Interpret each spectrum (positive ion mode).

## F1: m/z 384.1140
116.0704	63
120.0842	69
129.0767	41
136.0563	143
140.0711	39
143.0287	36
144.0875	40
162.0560	71
162.0799	202
183.1073	68
184.0702	60
188.0597	143
192.0488	205 "C6H10NO6+"
206.0368	47
206.0640	153
213.1185	41
234.0593	215 "C8H12NO7+"
236.0729	37
252.0698	999
253.0747	169
268.1189	39
279.1456	39
Interpretation: Tentative: S-N6-succinyladenosine (C14H17N5O8, [M+H]+), O=C(O)CC(Nc1ncnc2c1ncn2C1OC(CO)C(O)C1O)C(=O)O, or a close isomer. It comes off at 0.8 min.

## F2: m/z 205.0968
103.0474	46
115.0542	228 "C9H7+"
116.0498	32
117.0592	112
118.0641	702 "C8H8N+ from *c1c[nH]c2ccccc12"
119.0676	39
128.0538	43
130.0368	41
130.0651	135 "C9H8N+ indolylmethyl (quinolinium)"
131.0668	41
132.0555	47
132.0792	185 "C9H10N+ from *Cc1c[nH]c2ccccc12"
142.0651	191 "C10H8N+"
143.0718	382 "C10H9N+•"
144.0814	384 "C10H10N+"
145.0812	34
146.0585	999 "C9H8NO+"
147.0655	51
159.0888	95
170.0614	281
188.0712	289 "C11H10NO2+"
189.0659	75
Interpretation: Neutral formula C11H12N2O2 ([M+H]+); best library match Tryptophan, SMILES c1ccc2c(CC(N)C(=O)O)c[nH]c2c1. It comes off at 0.8 min.

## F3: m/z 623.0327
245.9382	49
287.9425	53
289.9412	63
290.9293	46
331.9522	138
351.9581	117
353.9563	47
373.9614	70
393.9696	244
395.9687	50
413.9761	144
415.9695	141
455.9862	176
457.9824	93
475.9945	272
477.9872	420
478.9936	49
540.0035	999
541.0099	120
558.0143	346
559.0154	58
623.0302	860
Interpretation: Unassigned. It comes off at 1.1 min.

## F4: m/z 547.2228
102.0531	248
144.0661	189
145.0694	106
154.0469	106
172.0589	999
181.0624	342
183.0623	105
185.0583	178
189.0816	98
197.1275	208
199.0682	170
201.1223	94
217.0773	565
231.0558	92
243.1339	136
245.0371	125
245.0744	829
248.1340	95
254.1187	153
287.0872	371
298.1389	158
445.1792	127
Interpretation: No annotation. It comes off at 2.8 min.

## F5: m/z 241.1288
95.0604	166 "C5H7N2+ from *Cc1cncn1C"
96.0668	186
97.0721	132
107.0548	48
109.0747	999 "C6H9N2+"
110.0823	115
111.0557	56 "C5H7N2O+"
124.0826	97
126.1010	298 "C6H12N3+"
135.0549	79 "C7H7N2O+"
148.0849	55
153.0641	481 "C7H9N2O2+ from *C(Cc1cncn1C)C(=O)O"
154.0703	68
170.0936	676
171.0981	179
179.1291	45 "C9H15N4+"
180.1134	150 "C9H14N3O+"
194.0926	74 "C9H12N3O2+"
197.1369	120
212.1060	80
224.1057	86
241.1265	242 "C10H17N4O3+ (precursor)"
Interpretation: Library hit: Anserine; C10H16N4O3; [M+H]+; Cn1cncc1CC(NC(=O)CCN)C(=O)O. Isomers are not excluded. It comes off at 3.5 min.

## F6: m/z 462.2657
126.0215	999 "C2H8NO3S+"
133.0993	214
145.1009	252 "C11H13+"
157.1014	327 "C12H13+"
159.1162	300 "C12H15+"
161.1288	194
171.1157	217 "C13H15+"
183.1129	220
185.1308	350 "C14H17+"
197.1317	191 "C15H17+"
199.1476	679 "C15H19+"
208.0641	885 "C7H14NO4S+"
209.1323	601 "C16H17+"
211.1446	369
213.1640	526 "C16H21+"
227.1436	794 "C16H19O+"
227.1779	510 "C17H23+"
241.1965	264 "C15H29S+"
319.2382	543
337.2514	805 "C24H33O+"
338.2481	216
462.2665	650 "C26H40NO4S+ (precursor)"
Interpretation: Level 3: related to the [M+H-2H2O]+ ion of Taurodeoxycholic acid, CC(CCC(=O)NCCS(=O)(=O)O)C1CCC2C3CCC4CC(O)CCC4(C)C3CC(O)C12C, with -H2 (-2.0157 Da). That gives C26H40NO4S+. The scaffold is a hypothesis. It comes off at 3.8 min.

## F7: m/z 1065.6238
399.3237	605 "C27H43O2+"
400.3273	184
401.3311	29
417.3344	999 "C27H45O3+"
418.3380	297
419.3413	46
435.3455	80
479.2809	188
480.2852	56
497.2916	381
498.2950	116
499.2932	35
515.3027	86
516.3071	27
533.3130	101
534.3174	32
887.7006	26
905.7089	55
906.7129	34
967.6571	32
985.6667	74 "C54H97O13S+"
986.6699	43
Interpretation: Composition C54H97O16S2+; not identified further. Likely class: Steroids and steroid derivatives. It comes off at 4.4 min.
Possible structures for C27H48O8S [2M+H]+ (probability): 5b-Cyprinol sulfate, CC(CCCC(CO)COS(=O)(=O)O)C1CCC2C3C(O)CC4CC(O)CCC4(C)C3CC(O)C12C (24%); CC(CCCC(CO)COS(=O)(=O)O)C1CCC2C3C(O)CC4CC(O)CCC4(C)C3C(O)CC12C (7%); CC(CCCC(C)(O)COS(=O)(=O)O)C1CCC2C3C(O)CC4CC(O)CCC4(C)C3CC(O)C12C (3%); not listed (66%)

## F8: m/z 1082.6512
399.3243	564 "C27H43O2+"
400.3288	180
417.3358	999
418.3394	322
435.3463	120
457.3273	196 "C29H45O4+"
470.3845	469
471.3857	153
475.3372	448
476.3415	119
479.2803	160
497.2918	349
498.2963	134
502.2962	500
503.3028	127
515.3002	92
520.3081	206
533.3156	200
538.3135	264
550.3370	232
555.2960	158
556.3286	249
Interpretation: Composition C54H100NO16S2+; not identified further. Another ion of the same compound would help confirm this. It comes off at 4.6 min.

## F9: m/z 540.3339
126.0215	283 "C2H8NO3S+"
145.1009	366 "C11H13+"
157.1014	123 "C12H13+"
159.1173	293 "C12H15+"
161.1328	107 "C12H17+"
171.1167	144 "C13H15+"
173.1336	134
187.1495	112 "C11H23S+"
199.1481	207 "C15H19+"
201.1624	101 "C15H21+"
213.1639	242 "C16H21+"
227.1779	239 "C17H23+"
241.1953	197 "C18H25+"
250.1105	255 "C10H20NO4S+"
253.1937	299 "C19H25+"
255.2075	139
281.2228	105
379.2980	601 "C27H39O+"
380.3007	178
502.2953	105
504.3141	999 "C29H46NO4S+"
505.3161	299
Interpretation: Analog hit: (((3a,7a,14a)-3,7,14-trihydroxy-24-oxocholan-24-yl)amino)ethanesulfonic acid | CC(CCC(=O)NCCS(=O)(=O)O)C1CCC2(O)C3C(O)CC4CC(O)CCC4(C)C3CCC12C | [M+H-H2O]+ | delta +42.0470 | +C3H6. That gives C29H50NO6S+. The formula is firmer than the structure. It comes off at 4.8 min.

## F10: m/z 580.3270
148.0031	999
149.0073	42
150.0003	44
400.2959	26
401.2840	35
417.2770	31
504.3126	29
506.3135	30
524.2808	63
526.2948	605
527.3002	208
528.3012	57
542.2899	234
543.2952	82
544.3047	193
545.3096	64
560.2949	22
562.3167	110 "C29H49NNaO6S+"
563.3232	38
578.2900	29
580.3289	38 "C29H51NNaO7S+ (precursor)"
Interpretation: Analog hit: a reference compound | CC(CCC(O)C(C)C(=O)NCCS(=O)(=O)O)C1CCC2C3C(O)CC4CC(O)CCC4(C)C3CC(O)C12C | [M+Na]+ | delta -15.9949 | -O. Likely C29H51NO7S, observed as [M+Na]+. Likely change: one oxygen fewer (a deoxy form). Treat the relationship as a lead only. It comes off at 4.9 min.

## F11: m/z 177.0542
111.0420	35
121.0278	507 "C7H5O2+"
122.0281	36
149.0225	999 "C8H5O3+"
150.0253	110
167.0336	25
Interpretation: Composition C10H9O3+; not identified further. Likely class: Benzene and substituted derivatives. It comes off at 4.9 min.

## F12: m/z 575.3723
126.0210	94 "C2H8NO3S+"
145.1007	90 "C11H13+"
148.0031	141
159.1158	79 "C12H15+"
213.1634	59 "C16H21+"
227.1795	82 "C17H23+"
241.1957	69
250.1079	97
253.1951	86 "C19H25+"
255.2094	49 "C19H27+"
379.2972	295
380.3015	95
502.2972	87
504.3123	999 "C29H46NO4S+"
505.3156	383
506.3159	83
520.3035	50
522.3237	123 "C29H48NO5S+"
524.2807	84
542.2915	287
543.2955	51
560.2762	57
Interpretation: C29H55N2O7S+; most likely C29H51NO7S as [M+NH4]+. No structure assigned. Likely class: Steroids and steroid derivatives. It comes off at 4.9 min.
Possible structures for C29H51NO7S [M+NH4]+ (probability): CC(CCCC(C)C1CCC2C3C(O)CC4CC(O)CCC4(C)C3CC(O)C12C)C(=O)NCCS(=O)(=O)O (47%); not listed (53%)

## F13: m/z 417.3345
109.1011	214 "C8H13+"
119.0854	220 "C9H11+"
133.1008	324 "C10H13+"
145.0993	436
147.1152	371 "C11H15+"
159.1157	489 "C12H15+"
161.1313	232 "C12H17+"
171.1173	187 "C13H15+"
173.1318	408 "C13H17+"
185.1345	228
199.1488	333 "C15H19+"
213.1624	400 "C16H21+"
215.1811	215
227.1779	393 "C17H23+"
253.1935	277
254.1987	244
255.2098	231 "C19H27+"
281.2220	218
381.3137	999 "C27H41O+"
382.3175	340
399.3228	870 "C27H43O2+"
400.3316	234 "C27H44O2+•"
Interpretation: Composition C27H45O3+; not identified further. It comes off at 5.1 min.

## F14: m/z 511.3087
107.0852	196 "C8H11+"
123.1158	200 "C9H15+"
145.1016	229 "C11H13+"
147.1171	355 "C11H15+"
149.1299	190
159.1162	353 "C12H15+"
161.1321	203 "C12H17+"
173.1329	247 "C13H17+"
187.1499	211 "C11H23S+"
199.1497	245 "C12H23S+"
201.1651	302 "C12H25S+"
213.1614	381 "C16H21+"
215.1774	216 "C16H23+"
227.1799	259 "C17H23+"
253.1948	504 "C19H25+"
255.2115	255
271.2057	292
377.3198	299 "C25H45S+"
395.3300	999 "C25H47OS+"
396.3277	251
413.3395	491 "C28H45O2+"
431.3505	316 "C28H47O3+"
Interpretation: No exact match. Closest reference: a known compound, CC(CCCC(C)(O)COS(=O)(=O)O)C1CCC2C3C(O)CC4CC(O)CCC4(C)C3CC(O)C12C ([M+H-2H2O]+ 497.2931), shifted by +14.0157 (+CH2). That gives C28H47O6S+. Probably one more CH2 (methylated form or homolog); the site is not known. The link is tentative. It comes off at 5.1 min.

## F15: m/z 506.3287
107.0858	211 "C8H11+"
119.0845	183 "C9H11+"
121.1005	273 "C9H13+"
126.0213	573 "C2H8NO3S+"
133.1009	234 "C10H13+"
135.1165	260 "C10H15+"
145.1008	212 "C11H13+"
147.1162	444 "C11H15+"
149.1319	284 "C11H17+"
159.1187	248 "C9H19S+"
161.1327	442 "C12H17+"
173.1331	265 "C13H17+"
175.1482	448 "C13H19+"
187.1496	240 "C11H23S+"
189.1626	228 "C14H21+"
201.1633	999 "C15H21+"
203.1781	317 "C15H23+"
215.1785	885 "C16H23+"
243.2110	231 "C18H27+"
250.1107	339 "C10H20NO4S+"
381.3115	518 "C27H41O+"
506.3290	612 "C29H48NO4S+ (precursor)"
Interpretation: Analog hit: Taurodeoxycholic acid | CC(CCC(=O)NCCS(=O)(=O)O)C1CCC2C3CCC4CC(O)CCC4(C)C3CC(O)C12C | [M+H-2H2O]+ | delta +42.0470 | +C3H6. Ion formula C29H48NO4S+. The link is tentative. It comes off at 5.2 min.

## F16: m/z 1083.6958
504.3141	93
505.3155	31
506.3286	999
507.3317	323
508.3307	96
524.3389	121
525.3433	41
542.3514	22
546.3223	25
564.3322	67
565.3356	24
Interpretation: Composition C58H103N2O12S2+; not identified further. Likely class: Steroids and steroid derivatives. It comes off at 5.2 min.
Possible structures for C29H51NO6S [2M+H]+ (probability): 3alpha,7alpha-dihydroxy-5beta-cholestan-26-oyl taurine, CC(CCCC(C)C1CCC2C3C(O)CC4CC(O)CCC4(C)C3CCC12C)C(=O)NCCS(=O)(=O)O (30%); not listed (70%)

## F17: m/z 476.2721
104.1062	25
120.9651	86
145.9968	29 "C2H6NNaO3P+"
164.0086	25 "C2H8NNaO4P+"
176.9914	52 "C3H7NaO5P+"
184.0724	146
195.0038	236
313.2741	548 "C19H37O3+"
314.2744	141
353.2168	23
353.2636	75 "C19H38NaO4+"
415.2173	135 "C19H37NaO6P+"
416.2172	42
433.0859	21
433.2309	999 "C19H39NaO7P+"
434.1866	44
434.2317	186
435.2425	22
449.1996	23
476.2730	54 "C21H44NNaO7P+ (precursor)"
Interpretation: [M+Na]+ of C21H44NO7P. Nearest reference: LPE 16:0; the fit is partial. The spectrum gives chain length, not branching or attachment site. It comes off at 5.8 min.

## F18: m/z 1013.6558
104.1070	221 "C5H14NO+"
184.0723	73
459.2484	380
460.2531	101
461.2581	23
496.3398	242
497.3398	47
518.1791	21
518.3186	999
519.3231	286
520.3276	62
592.3427	20
1013.6533	90 "C48H100N2NaO14P2+ (precursor)"
Interpretation: Composition C48H100N2NaO14P2+; not identified further. It comes off at 5.9 min.

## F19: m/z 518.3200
104.1072	333 "C5H14NO+"
126.0212	27
146.9818	253 "C2H5NaO4P+"
184.0728	277
227.1414	28
313.2726	351 "C19H37O3+"
314.2758	62
337.2461	34
415.2229	49
433.2278	54 "C19H39NaO7P+"
459.2454	999 "C21H41NaO7P+"
460.2507	255
461.2516	31
462.2641	33
518.3174	71 "C24H50NNaO7P+ (precursor)"
Interpretation: [M+Na]+ of LPC 16:0, C24H50NO7P. It comes off at 5.9 min.

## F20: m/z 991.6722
104.1070	142 "C5H14NO+"
184.0725	334 "C5H15NO4P+"
313.2722	75 "C19H37O3+"
478.3275	65
496.3378	999
497.3402	215
498.2862	29
498.3439	37
518.3206	37
991.6808	39
Interpretation: Composition C48H101N2O14P2+; not identified further. Likely class: Glycerophospholipids. It comes off at 5.9 min.

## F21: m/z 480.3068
95.0863	38
98.9841	48 "H4O4P+"
104.1066	78 "C5H14NO+"
109.1018	40
121.1004	28
125.0005	21
135.1152	36
155.0126	42
168.0779	46 "C5H15NO3P+"
173.0229	23
184.0728	194 "C5H15NO4P+"
202.0660	21
216.0630	22
265.2500	49 "C18H33O+"
308.2936	195 "C20H38NO+"
309.2951	37
339.2878	999 "C21H39O3+"
340.2898	243
Interpretation: Composition C23H47NO7P+; not identified further. Likely class: Glycerophospholipids. It comes off at 6.0 min.

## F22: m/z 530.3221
98.9854	122
104.1074	186 "C5H14NO+"
105.0696	131 "C8H9+"
107.0813	71
119.0830	85
121.1014	98 "C9H13+"
131.0820	87
145.0999	133 "C11H13+"
146.9814	67
147.1173	94 "C11H15+"
159.1165	82 "C12H15+"
173.0211	99 "C3H10O6P+"
184.0717	141 "C5H15NO4P+"
201.1677	77
203.1821	117
216.0611	76 "C5H15NO6P+"
315.2661	105 "C22H35O+"
358.3079	310 "C24H40NO+"
389.3034	999 "C25H41O3+"
390.3034	393
399.3198	204
473.2639	280 "C24H42O7P+"
Interpretation: Composition C27H49NO7P+; not identified further. Likely class: Glycerophospholipids. It comes off at 6.1 min.

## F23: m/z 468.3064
97.1023	38
98.9847	66 "H4O4P+"
105.0712	29
109.0997	41 "C8H13+"
133.1050	24
134.1050	26
155.0137	54
173.0164	42
184.0454	27
184.0725	280 "C5H15NO4P+"
199.0155	28
201.1580	24
215.1810	50
253.2505	35
257.2299	31
271.2674	31
296.2943	228 "C19H38NO+"
297.2744	25
297.2995	29
325.2787	30
327.2888	999 "C20H39O3+"
328.2870	166
Interpretation: Composition C22H47NO7P+; not identified further. Likely class: Glycerophospholipids. It comes off at 6.1 min.

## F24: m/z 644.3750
122.0556	37
134.0595	40
140.0681	67
152.0684	103
170.0835	76
184.0743	58 "C12H10NO+"
188.0912	443 "C8H14NO4+"
189.0916	34
206.0982	68
220.0381	99
276.0610	38
294.0701	90
341.3029	999 "C21H41O3+"
342.3062	194
343.3151	22
463.2195	35
542.3228	71 "C28H49NO7P+"
543.3182	29
560.3284	159
561.3335	65
590.3560	27
608.3672	30
Interpretation: C29H59NO12P+; most likely C29H58NO12P as [M+H]+. No structure assigned. Likely class: Glycerophospholipids. It comes off at 6.2 min.
Possible structures for C29H58NO12P [M+H]+ (probability): CCCCCCCCCCCCCCCCCC(=O)OCC(O)COP(=O)(O)OCCNCC1(O)OCC(O)C(O)C1O (32%); CCCCCCCCCCCCCCCCCC(=O)OC(CO)COP(=O)(O)OCCNCC1(O)OCC(O)C(O)C1O (17%); not listed (51%)

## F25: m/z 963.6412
184.0740	66
198.0536	26
216.0639	85
310.3072	75 "C20H40NO+"
341.3021	999 "C21H41O3+"
342.3050	260
421.2707	96
464.3170	249
465.3172	71
482.2319	46
482.3228	806
483.3237	118
484.3250	28
504.3060	22
Interpretation: Composition C46H97N2O14P2+; not identified further. It comes off at 6.4 min.

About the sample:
Source given for the study: animalia
Instrument: maXis
Preparation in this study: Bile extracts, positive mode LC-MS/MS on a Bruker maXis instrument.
Material: bile
Method: positive mode LC-MS/MS, maXis
Title: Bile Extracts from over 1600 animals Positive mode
Keywords: Bile Acids, Animals, Bile Salts
